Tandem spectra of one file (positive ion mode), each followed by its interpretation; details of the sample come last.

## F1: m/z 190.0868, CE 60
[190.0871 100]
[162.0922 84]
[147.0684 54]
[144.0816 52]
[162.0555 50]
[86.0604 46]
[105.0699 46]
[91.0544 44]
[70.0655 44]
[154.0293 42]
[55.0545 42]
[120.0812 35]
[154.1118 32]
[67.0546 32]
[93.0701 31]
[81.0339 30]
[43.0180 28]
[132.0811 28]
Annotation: Ion formula C11H12NO2+; adduct and structure open. Estimated probability 0.93.
Structure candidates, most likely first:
- CN1C(=O)C2C3CC4C(OC1(C)C42)C3=O as [M+H-H2O]+ (0.06)
- CC1=CC2OC1(C)C1C(=O)N(C)C(=O)C21 as [M+H-H2O]+ (0.04)
- 1,3-dimethylisoquinoline-6,8-diol, Cc1cc2cc(O)cc(O)c2c(C)n1 as [M+H]+ (0.03)
- none of these (0.87)
Peaks:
- 190.0871 C11H12NO2+ (precursor)
- 162.0922 C10H12NO+ (loss of CO)
- 162.0555 C9H8NO2+ (loss of C2H4)
- 147.0684 C9H9NO+•
- 144.0816 C10H10N+ (loss of CH2O2)
- 132.0811 C9H10N+ (loss of C2H2O2)
- 120.0812 C8H10N+ (loss of C3H2O2)
- 105.0699 C8H9+ (loss of C3H3NO2)
- 93.0701 C7H9+ (loss of C4H3NO2)
- 91.0544 C7H7+ (loss of C4H5NO2)
- 86.0604 C4H8NO+ (loss of C7H4O)
- 81.0339 C5H5O+ (loss of C6H7NO)
- 70.0655 C4H8N+ (loss of C7H4O2)
- 67.0546 C5H7+ (loss of C6H5NO2)
- 55.0545 C4H7+ (loss of C7H5NO2)
- 43.0180 C2H3O+ (loss of C9H9NO)

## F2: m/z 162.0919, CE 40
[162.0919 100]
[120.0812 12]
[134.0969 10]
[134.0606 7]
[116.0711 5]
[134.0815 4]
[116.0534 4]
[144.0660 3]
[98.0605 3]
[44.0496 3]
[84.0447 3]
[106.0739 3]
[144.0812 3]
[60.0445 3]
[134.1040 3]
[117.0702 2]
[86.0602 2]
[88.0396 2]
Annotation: Ion formula C10H12NO+; adduct and structure open. Estimated probability 1.00.
Peaks:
- 162.0919 C10H12NO+ (precursor)
- 144.0812 C10H10N+ (loss of H2O)
- 134.0969 C9H12N+ (loss of CO)
- 134.0606 C8H8NO+ (loss of C2H4)
- 120.0812 C8H10N+ (loss of C2H2O)
- 117.0702 C9H9+ (loss of CH3NO)
- 98.0605 C5H8NO+ (loss of C5H4)
- 86.0602 C4H8NO+ (loss of C6H4)
- 84.0447 C4H6NO+ (loss of C6H6)
- 60.0445 C2H6NO+ (loss of C8H6)
- 44.0496 C2H6N+ (loss of C8H6O)

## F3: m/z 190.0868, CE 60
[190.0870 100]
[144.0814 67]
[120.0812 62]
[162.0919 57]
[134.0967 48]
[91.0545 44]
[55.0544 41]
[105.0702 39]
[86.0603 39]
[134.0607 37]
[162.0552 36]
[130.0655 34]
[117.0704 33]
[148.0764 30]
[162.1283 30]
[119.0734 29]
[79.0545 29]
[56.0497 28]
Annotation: Ion formula C11H12NO2+; adduct and structure open. Estimated probability 0.98.
Peaks:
- 190.0870 C11H12NO2+ (precursor)
- 162.0919 C10H12NO+ (loss of CO)
- 162.0552 C9H8NO2+ (loss of C2H4)
- 148.0764 C9H10NO+ (loss of C2H2O)
- 144.0814 C10H10N+ (loss of CH2O2)
- 134.0967 C9H12N+ (loss of C2O2)
- 134.0607 C8H8NO+ (loss of C3H4O)
- 130.0655 C9H8N+ (loss of C2H4O2)
- 120.0812 C8H10N+ (loss of C3H2O2)
- 119.0734 C8H9N+•
- 117.0704 C9H9+ (loss of C2H3NO2)
- 105.0702 C8H9+ (loss of C3H3NO2)
- 91.0545 C7H7+ (loss of C4H5NO2)
- 86.0603 C4H8NO+ (loss of C7H4O)
- 79.0545 C6H7+ (loss of C5H5NO2)
- 56.0497 C3H6N+ (loss of C8H6O2)
- 55.0544 C4H7+ (loss of C7H5NO2)

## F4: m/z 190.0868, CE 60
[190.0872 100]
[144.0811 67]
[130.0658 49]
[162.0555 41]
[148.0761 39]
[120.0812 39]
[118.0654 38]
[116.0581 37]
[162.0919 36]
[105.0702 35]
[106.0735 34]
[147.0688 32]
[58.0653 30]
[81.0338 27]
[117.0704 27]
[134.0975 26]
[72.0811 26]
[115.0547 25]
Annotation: Ion formula probably C11H12NO2+. Estimated probability 0.76.
Peaks:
- 190.0872 C11H12NO2+ (precursor)
- 162.0919 C10H12NO+ (loss of CO)
- 162.0555 C9H8NO2+ (loss of C2H4)
- 148.0761 C9H10NO+ (loss of C2H2O)
- 147.0688 C9H9NO+•
- 144.0811 C10H10N+ (loss of CH2O2)
- 134.0975 C9H12N+ (loss of C2O2)
- 130.0658 C9H8N+ (loss of C2H4O2)
- 120.0812 C8H10N+ (loss of C3H2O2)
- 118.0654 C8H8N+ (loss of C3H4O2)
- 117.0704 C9H9+ (loss of C2H3NO2)
- 115.0547 C9H7+ (loss of C2H5NO2)
- 105.0702 C8H9+ (loss of C3H3NO2)
- 81.0338 C5H5O+ (loss of C6H7NO)
- 58.0653 C3H8N+ (loss of C8H4O2)

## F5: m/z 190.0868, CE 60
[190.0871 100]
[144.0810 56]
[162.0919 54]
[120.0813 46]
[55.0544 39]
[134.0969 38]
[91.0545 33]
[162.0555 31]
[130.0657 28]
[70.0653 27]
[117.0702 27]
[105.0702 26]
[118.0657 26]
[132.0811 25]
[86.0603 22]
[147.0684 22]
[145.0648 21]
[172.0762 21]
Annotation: Ion formula C11H12NO2+; adduct and structure open. Estimated probability 1.00.
Peaks:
- 190.0871 C11H12NO2+ (precursor)
- 172.0762 C11H10NO+ (loss of H2O)
- 162.0919 C10H12NO+ (loss of CO)
- 162.0555 C9H8NO2+ (loss of C2H4)
- 147.0684 C9H9NO+•
- 145.0648 C10H9O+ (loss of CH3NO)
- 144.0810 C10H10N+ (loss of CH2O2)
- 134.0969 C9H12N+ (loss of C2O2)
- 132.0811 C9H10N+ (loss of C2H2O2)
- 130.0657 C9H8N+ (loss of C2H4O2)
- 120.0813 C8H10N+ (loss of C3H2O2)
- 118.0657 C8H8N+ (loss of C3H4O2)
- 117.0702 C9H9+ (loss of C2H3NO2)
- 105.0702 C8H9+ (loss of C3H3NO2)
- 91.0545 C7H7+ (loss of C4H5NO2)
- 86.0603 C4H8NO+ (loss of C7H4O)
- 70.0653 C4H8N+ (loss of C7H4O2)
- 55.0544 C4H7+ (loss of C7H5NO2)

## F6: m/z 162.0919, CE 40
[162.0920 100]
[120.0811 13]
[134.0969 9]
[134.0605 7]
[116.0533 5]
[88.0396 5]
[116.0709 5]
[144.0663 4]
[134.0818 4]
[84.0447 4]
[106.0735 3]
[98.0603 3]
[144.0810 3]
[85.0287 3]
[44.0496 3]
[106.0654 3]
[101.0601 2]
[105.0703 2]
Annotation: Ion formula C10H12NO+; adduct and structure open. Estimated probability 1.00.
Peaks:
- 162.0920 C10H12NO+ (precursor)
- 144.0810 C10H10N+ (loss of H2O)
- 134.0969 C9H12N+ (loss of CO)
- 134.0605 C8H8NO+ (loss of C2H4)
- 120.0811 C8H10N+ (loss of C2H2O)
- 106.0654 C7H8N+ (loss of C3H4O)
- 105.0703 C8H9+ (loss of C2H3NO)
- 98.0603 C5H8NO+ (loss of C5H4)
- 84.0447 C4H6NO+ (loss of C6H6)
- 44.0496 C2H6N+ (loss of C8H6O)

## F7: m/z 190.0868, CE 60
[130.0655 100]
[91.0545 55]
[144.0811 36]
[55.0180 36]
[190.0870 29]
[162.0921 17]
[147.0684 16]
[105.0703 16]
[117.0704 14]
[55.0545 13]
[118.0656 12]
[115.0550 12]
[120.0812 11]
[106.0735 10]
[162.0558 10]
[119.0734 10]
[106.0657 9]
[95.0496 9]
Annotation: Ion formula C11H12NO2+; adduct and structure open. Estimated probability 1.00.
Peaks:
- 190.0870 C11H12NO2+ (precursor)
- 162.0921 C10H12NO+ (loss of CO)
- 162.0558 C9H8NO2+ (loss of C2H4)
- 147.0684 C9H9NO+•
- 144.0811 C10H10N+ (loss of CH2O2)
- 130.0655 C9H8N+ (loss of C2H4O2)
- 120.0812 C8H10N+ (loss of C3H2O2)
- 118.0656 C8H8N+ (loss of C3H4O2)
- 117.0704 C9H9+ (loss of C2H3NO2)
- 115.0550 C9H7+ (loss of C2H5NO2)
- 106.0657 C7H8N+ (loss of C4H4O2)
- 105.0703 C8H9+ (loss of C3H3NO2)
- 95.0496 C6H7O+ (loss of C5H5NO)
- 91.0545 C7H7+ (loss of C4H5NO2)
- 55.0545 C4H7+ (loss of C7H5NO2)
- 55.0180 C3H3O+ (loss of C8H9NO)

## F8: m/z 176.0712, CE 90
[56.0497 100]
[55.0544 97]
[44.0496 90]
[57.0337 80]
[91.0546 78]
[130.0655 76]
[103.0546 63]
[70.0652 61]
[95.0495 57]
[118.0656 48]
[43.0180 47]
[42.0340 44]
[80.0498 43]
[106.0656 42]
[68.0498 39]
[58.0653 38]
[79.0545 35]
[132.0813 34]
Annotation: Ion formula C10H10NO2+; adduct and structure open. Estimated probability 0.99.
Peaks:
- 132.0813 C9H10N+ (loss of CO2)
- 130.0655 C9H8N+ (loss of CH2O2)
- 118.0656 C8H8N+ (loss of C2H2O2)
- 106.0656 C7H8N+ (loss of C3H2O2)
- 103.0546 C8H7+ (loss of C2H3NO2)
- 95.0495 C6H7O+ (loss of C4H3NO)
- 91.0546 C7H7+ (loss of C3H3NO2)
- 80.0498 C5H6N+ (loss of C5H4O2)
- 79.0545 C6H7+ (loss of C4H3NO2)
- 68.0498 C4H6N+ (loss of C6H4O2)
- 57.0337 C3H5O+ (loss of C7H5NO)
- 56.0497 C3H6N+ (loss of C7H4O2)
- 55.0544 C4H7+ (loss of C6H3NO2)
- 44.0496 C2H6N+ (loss of C8H4O2)
- 43.0180 C2H3O+ (loss of C8H7NO)
- 42.0340 C2H4N+ (loss of C8H6O2)

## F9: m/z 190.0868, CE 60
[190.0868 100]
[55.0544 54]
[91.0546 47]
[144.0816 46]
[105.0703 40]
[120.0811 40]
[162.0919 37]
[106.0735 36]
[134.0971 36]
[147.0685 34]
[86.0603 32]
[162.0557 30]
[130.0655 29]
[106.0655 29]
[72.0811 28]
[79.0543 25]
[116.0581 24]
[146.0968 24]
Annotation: Ion formula C11H12NO2+; adduct and structure open. Estimated probability 1.00.
Peaks:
- 190.0868 C11H12NO2+ (precursor)
- 162.0919 C10H12NO+ (loss of CO)
- 162.0557 C9H8NO2+ (loss of C2H4)
- 147.0685 C9H9NO+•
- 146.0968 C10H12N+ (loss of CO2)
- 144.0816 C10H10N+ (loss of CH2O2)
- 134.0971 C9H12N+ (loss of C2O2)
- 130.0655 C9H8N+ (loss of C2H4O2)
- 120.0811 C8H10N+ (loss of C3H2O2)
- 106.0655 C7H8N+ (loss of C4H4O2)
- 105.0703 C8H9+ (loss of C3H3NO2)
- 91.0546 C7H7+ (loss of C4H5NO2)
- 86.0603 C4H8NO+ (loss of C7H4O)
- 79.0543 C6H7+ (loss of C5H5NO2)
- 55.0544 C4H7+ (loss of C7H5NO2)

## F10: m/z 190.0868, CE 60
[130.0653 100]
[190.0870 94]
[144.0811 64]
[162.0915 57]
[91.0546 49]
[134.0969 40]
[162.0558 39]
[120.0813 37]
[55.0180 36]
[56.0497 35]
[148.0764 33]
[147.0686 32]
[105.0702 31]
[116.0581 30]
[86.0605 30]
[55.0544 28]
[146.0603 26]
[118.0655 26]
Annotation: Ion formula C11H12NO2+; adduct and structure open. Estimated probability 1.00.
Peaks:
- 190.0870 C11H12NO2+ (precursor)
- 162.0915 C10H12NO+ (loss of CO)
- 162.0558 C9H8NO2+ (loss of C2H4)
- 148.0764 C9H10NO+ (loss of C2H2O)
- 147.0686 C9H9NO+•
- 146.0603 C9H8NO+ (loss of C2H4O)
- 144.0811 C10H10N+ (loss of CH2O2)
- 134.0969 C9H12N+ (loss of C2O2)
- 130.0653 C9H8N+ (loss of C2H4O2)
- 120.0813 C8H10N+ (loss of C3H2O2)
- 118.0655 C8H8N+ (loss of C3H4O2)
- 105.0702 C8H9+ (loss of C3H3NO2)
- 91.0546 C7H7+ (loss of C4H5NO2)
- 86.0605 C4H8NO+ (loss of C7H4O)
- 56.0497 C3H6N+ (loss of C8H6O2)
- 55.0544 C4H7+ (loss of C7H5NO2)
- 55.0180 C3H3O+ (loss of C8H9NO)

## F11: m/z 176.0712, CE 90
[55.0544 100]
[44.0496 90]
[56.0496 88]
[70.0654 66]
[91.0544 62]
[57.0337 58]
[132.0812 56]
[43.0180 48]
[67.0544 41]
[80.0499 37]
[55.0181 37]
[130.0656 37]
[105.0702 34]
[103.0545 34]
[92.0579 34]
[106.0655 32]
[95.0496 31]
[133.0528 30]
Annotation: Ion formula C10H10NO2+; adduct and structure open. Estimated probability 0.99.
Peaks:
- 133.0528 C8H7NO+•
- 132.0812 C9H10N+ (loss of CO2)
- 130.0656 C9H8N+ (loss of CH2O2)
- 106.0655 C7H8N+ (loss of C3H2O2)
- 105.0702 C8H9+ (loss of C2HNO2)
- 103.0545 C8H7+ (loss of C2H3NO2)
- 95.0496 C6H7O+ (loss of C4H3NO)
- 91.0544 C7H7+ (loss of C3H3NO2)
- 80.0499 C5H6N+ (loss of C5H4O2)
- 67.0544 C5H7+ (loss of C5H3NO2)
- 57.0337 C3H5O+ (loss of C7H5NO)
- 56.0496 C3H6N+ (loss of C7H4O2)
- 55.0544 C4H7+ (loss of C6H3NO2)
- 55.0181 C3H3O+ (loss of C7H7NO)
- 44.0496 C2H6N+ (loss of C8H4O2)
- 43.0180 C2H3O+ (loss of C8H7NO)

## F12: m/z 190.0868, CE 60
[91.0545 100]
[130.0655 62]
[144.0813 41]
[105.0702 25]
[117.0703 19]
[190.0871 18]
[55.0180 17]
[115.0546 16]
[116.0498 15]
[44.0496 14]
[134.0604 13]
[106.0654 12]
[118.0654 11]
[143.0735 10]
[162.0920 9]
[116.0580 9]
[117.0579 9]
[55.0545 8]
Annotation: Ion formula C11H12NO2+; adduct and structure open. Estimated probability 1.00.
Peaks:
- 190.0871 C11H12NO2+ (precursor)
- 162.0920 C10H12NO+ (loss of CO)
- 144.0813 C10H10N+ (loss of CH2O2)
- 143.0735 C10H9N+•
- 134.0604 C8H8NO+ (loss of C3H4O)
- 130.0655 C9H8N+ (loss of C2H4O2)
- 118.0654 C8H8N+ (loss of C3H4O2)
- 117.0703 C9H9+ (loss of C2H3NO2)
- 116.0498 C8H6N+ (loss of C3H6O2)
- 115.0546 C9H7+ (loss of C2H5NO2)
- 106.0654 C7H8N+ (loss of C4H4O2)
- 105.0702 C8H9+ (loss of C3H3NO2)
- 91.0545 C7H7+ (loss of C4H5NO2)
- 55.0545 C4H7+ (loss of C7H5NO2)
- 55.0180 C3H3O+ (loss of C8H9NO)
- 44.0496 C2H6N+ (loss of C9H6O2)

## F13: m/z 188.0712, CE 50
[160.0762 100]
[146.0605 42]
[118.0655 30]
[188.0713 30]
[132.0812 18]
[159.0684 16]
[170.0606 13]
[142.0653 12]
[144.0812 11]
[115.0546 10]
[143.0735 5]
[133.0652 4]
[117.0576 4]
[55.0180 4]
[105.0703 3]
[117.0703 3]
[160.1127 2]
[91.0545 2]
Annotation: Ion formula C11H10NO2+; adduct and structure open. Estimated probability 1.00.
Peaks:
- 188.0713 C11H10NO2+ (precursor)
- 170.0606 C11H8NO+ (loss of H2O)
- 160.0762 C10H10NO+ (loss of CO)
- 159.0684 C10H9NO+•
- 146.0605 C9H8NO+ (loss of C2H2O)
- 144.0812 C10H10N+ (loss of CO2)
- 142.0653 C10H8N+ (loss of CH2O2)
- 133.0652 C9H9O+ (loss of C2HNO)
- 132.0812 C9H10N+ (loss of C2O2)
- 118.0655 C8H8N+ (loss of C3H2O2)
- 115.0546 C9H7+ (loss of C2H3NO2)

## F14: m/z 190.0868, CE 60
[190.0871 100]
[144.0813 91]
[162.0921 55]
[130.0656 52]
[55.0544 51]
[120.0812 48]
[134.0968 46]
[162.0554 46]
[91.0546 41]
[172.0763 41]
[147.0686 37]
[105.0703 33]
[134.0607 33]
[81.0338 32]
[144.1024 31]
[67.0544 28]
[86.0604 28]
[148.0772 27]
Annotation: Ion formula C11H12NO2+; adduct and structure open. Estimated probability 1.00.
Peaks:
- 190.0871 C11H12NO2+ (precursor)
- 172.0763 C11H10NO+ (loss of H2O)
- 162.0921 C10H12NO+ (loss of CO)
- 162.0554 C9H8NO2+ (loss of C2H4)
- 148.0772 C9H10NO+ (loss of C2H2O)
- 147.0686 C9H9NO+•
- 144.0813 C10H10N+ (loss of CH2O2)
- 134.0968 C9H12N+ (loss of C2O2)
- 134.0607 C8H8NO+ (loss of C3H4O)
- 130.0656 C9H8N+ (loss of C2H4O2)
- 120.0812 C8H10N+ (loss of C3H2O2)
- 105.0703 C8H9+ (loss of C3H3NO2)
- 91.0546 C7H7+ (loss of C4H5NO2)
- 86.0604 C4H8NO+ (loss of C7H4O)
- 81.0338 C5H5O+ (loss of C6H7NO)
- 67.0544 C5H7+ (loss of C6H5NO2)
- 55.0544 C4H7+ (loss of C7H5NO2)

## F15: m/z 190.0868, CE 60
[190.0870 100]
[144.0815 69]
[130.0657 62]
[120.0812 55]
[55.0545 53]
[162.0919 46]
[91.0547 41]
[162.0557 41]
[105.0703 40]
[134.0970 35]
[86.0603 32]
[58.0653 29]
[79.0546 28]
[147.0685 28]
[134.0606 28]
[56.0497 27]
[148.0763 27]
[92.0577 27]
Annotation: Ion formula C11H12NO2+; adduct and structure open. Estimated probability 0.99.
Peaks:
- 190.0870 C11H12NO2+ (precursor)
- 162.0919 C10H12NO+ (loss of CO)
- 162.0557 C9H8NO2+ (loss of C2H4)
- 148.0763 C9H10NO+ (loss of C2H2O)
- 147.0685 C9H9NO+•
- 144.0815 C10H10N+ (loss of CH2O2)
- 134.0970 C9H12N+ (loss of C2O2)
- 134.0606 C8H8NO+ (loss of C3H4O)
- 130.0657 C9H8N+ (loss of C2H4O2)
- 120.0812 C8H10N+ (loss of C3H2O2)
- 105.0703 C8H9+ (loss of C3H3NO2)
- 91.0547 C7H7+ (loss of C4H5NO2)
- 86.0603 C4H8NO+ (loss of C7H4O)
- 79.0546 C6H7+ (loss of C5H5NO2)
- 58.0653 C3H8N+ (loss of C8H4O2)
- 56.0497 C3H6N+ (loss of C8H6O2)
- 55.0545 C4H7+ (loss of C7H5NO2)

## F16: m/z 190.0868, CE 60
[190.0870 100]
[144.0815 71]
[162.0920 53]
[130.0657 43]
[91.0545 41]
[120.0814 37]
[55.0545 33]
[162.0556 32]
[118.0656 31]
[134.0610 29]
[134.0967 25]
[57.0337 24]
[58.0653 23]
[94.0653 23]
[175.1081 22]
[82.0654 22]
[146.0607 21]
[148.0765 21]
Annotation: Ion formula C11H12NO2+; adduct and structure open. Estimated probability 0.96.
Peaks:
- 190.0870 C11H12NO2+ (precursor)
- 162.0920 C10H12NO+ (loss of CO)
- 162.0556 C9H8NO2+ (loss of C2H4)
- 148.0765 C9H10NO+ (loss of C2H2O)
- 146.0607 C9H8NO+ (loss of C2H4O)
- 144.0815 C10H10N+ (loss of CH2O2)
- 134.0967 C9H12N+ (loss of C2O2)
- 134.0610 C8H8NO+ (loss of C3H4O)
- 130.0657 C9H8N+ (loss of C2H4O2)
- 120.0814 C8H10N+ (loss of C3H2O2)
- 118.0656 C8H8N+ (loss of C3H4O2)
- 94.0653 C6H8N+ (loss of C5H4O2)
- 91.0545 C7H7+ (loss of C4H5NO2)
- 82.0654 C5H8N+ (loss of C6H4O2)
- 58.0653 C3H8N+ (loss of C8H4O2)
- 57.0337 C3H5O+ (loss of C8H7NO)
- 55.0545 C4H7+ (loss of C7H5NO2)

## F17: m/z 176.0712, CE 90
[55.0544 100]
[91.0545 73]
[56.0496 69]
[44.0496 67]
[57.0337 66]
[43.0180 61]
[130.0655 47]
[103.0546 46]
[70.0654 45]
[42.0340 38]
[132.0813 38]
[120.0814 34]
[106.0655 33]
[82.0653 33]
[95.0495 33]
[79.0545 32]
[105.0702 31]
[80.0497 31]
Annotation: Ion formula C10H10NO2+; adduct and structure open. Estimated probability 1.00.
Peaks:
- 132.0813 C9H10N+ (loss of CO2)
- 130.0655 C9H8N+ (loss of CH2O2)
- 120.0814 C8H10N+ (loss of C2O2)
- 106.0655 C7H8N+ (loss of C3H2O2)
- 105.0702 C8H9+ (loss of C2HNO2)
- 103.0546 C8H7+ (loss of C2H3NO2)
- 95.0495 C6H7O+ (loss of C4H3NO)
- 91.0545 C7H7+ (loss of C3H3NO2)
- 80.0497 C5H6N+ (loss of C5H4O2)
- 79.0545 C6H7+ (loss of C4H3NO2)
- 57.0337 C3H5O+ (loss of C7H5NO)
- 56.0496 C3H6N+ (loss of C7H4O2)
- 55.0544 C4H7+ (loss of C6H3NO2)
- 44.0496 C2H6N+ (loss of C8H4O2)
- 43.0180 C2H3O+ (loss of C8H7NO)
- 42.0340 C2H4N+ (loss of C8H6O2)

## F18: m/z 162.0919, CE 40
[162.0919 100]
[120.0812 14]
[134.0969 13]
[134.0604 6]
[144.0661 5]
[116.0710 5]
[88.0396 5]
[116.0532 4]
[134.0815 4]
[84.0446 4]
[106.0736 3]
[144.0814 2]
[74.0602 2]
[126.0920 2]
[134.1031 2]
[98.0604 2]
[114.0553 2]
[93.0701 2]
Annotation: Ion formula C10H12NO+; adduct and structure open. Estimated probability 1.00.
Peaks:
- 162.0919 C10H12NO+ (precursor)
- 144.0814 C10H10N+ (loss of H2O)
- 134.0969 C9H12N+ (loss of CO)
- 134.0604 C8H8NO+ (loss of C2H4)
- 120.0812 C8H10N+ (loss of C2H2O)
- 98.0604 C5H8NO+ (loss of C5H4)
- 93.0701 C7H9+ (loss of C3H3NO)
- 84.0446 C4H6NO+ (loss of C6H6)
- 74.0602 C3H8NO+ (loss of C7H4)

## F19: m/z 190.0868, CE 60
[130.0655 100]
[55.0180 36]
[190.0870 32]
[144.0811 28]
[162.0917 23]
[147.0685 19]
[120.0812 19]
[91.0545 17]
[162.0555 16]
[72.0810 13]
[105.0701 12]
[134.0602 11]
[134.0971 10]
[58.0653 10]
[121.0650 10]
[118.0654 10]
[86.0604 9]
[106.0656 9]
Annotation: Ion formula C11H12NO2+; adduct and structure open. Likely class: Indoles and derivatives. Estimated probability 1.00.
Peaks:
- 190.0870 C11H12NO2+ (precursor)
- 162.0917 C10H12NO+ (loss of CO)
- 162.0555 C9H8NO2+ (loss of C2H4)
- 147.0685 C9H9NO+•
- 144.0811 C10H10N+ (loss of CH2O2)
- 134.0971 C9H12N+ (loss of C2O2)
- 134.0602 C8H8NO+ (loss of C3H4O)
- 130.0655 C9H8N+ (loss of C2H4O2)
- 121.0650 C8H9O+ (loss of C3H3NO)
- 120.0812 C8H10N+ (loss of C3H2O2)
- 118.0654 C8H8N+ (loss of C3H4O2)
- 106.0656 C7H8N+ (loss of C4H4O2)
- 105.0701 C8H9+ (loss of C3H3NO2)
- 91.0545 C7H7+ (loss of C4H5NO2)
- 86.0604 C4H8NO+ (loss of C7H4O)
- 58.0653 C3H8N+ (loss of C8H4O2)
- 55.0180 C3H3O+ (loss of C8H9NO)

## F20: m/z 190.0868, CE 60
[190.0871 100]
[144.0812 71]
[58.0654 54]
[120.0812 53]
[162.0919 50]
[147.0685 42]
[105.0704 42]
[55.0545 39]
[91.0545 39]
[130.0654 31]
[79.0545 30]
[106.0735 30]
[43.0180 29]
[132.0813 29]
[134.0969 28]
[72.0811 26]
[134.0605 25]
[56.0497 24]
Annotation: Ion formula C11H12NO2+; adduct and structure open. Estimated probability 0.92.
Peaks:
- 190.0871 C11H12NO2+ (precursor)
- 162.0919 C10H12NO+ (loss of CO)
- 147.0685 C9H9NO+•
- 144.0812 C10H10N+ (loss of CH2O2)
- 134.0969 C9H12N+ (loss of C2O2)
- 134.0605 C8H8NO+ (loss of C3H4O)
- 132.0813 C9H10N+ (loss of C2H2O2)
- 130.0654 C9H8N+ (loss of C2H4O2)
- 120.0812 C8H10N+ (loss of C3H2O2)
- 105.0704 C8H9+ (loss of C3H3NO2)
- 91.0545 C7H7+ (loss of C4H5NO2)
- 79.0545 C6H7+ (loss of C5H5NO2)
- 58.0654 C3H8N+ (loss of C8H4O2)
- 56.0497 C3H6N+ (loss of C8H6O2)
- 55.0545 C4H7+ (loss of C7H5NO2)
- 43.0180 C2H3O+ (loss of C9H9NO)

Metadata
Mass spectrometer: Thermo Orbitrap Exploris 480
Material: feces
Extract: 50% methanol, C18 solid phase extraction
Clinical group: healthy control
This injection: chromatography: Reversed phase; CORTECS UPLC T3 (50 x 2.1mm, 1.6um); condition: Control; sample source: Fecal sample
Study: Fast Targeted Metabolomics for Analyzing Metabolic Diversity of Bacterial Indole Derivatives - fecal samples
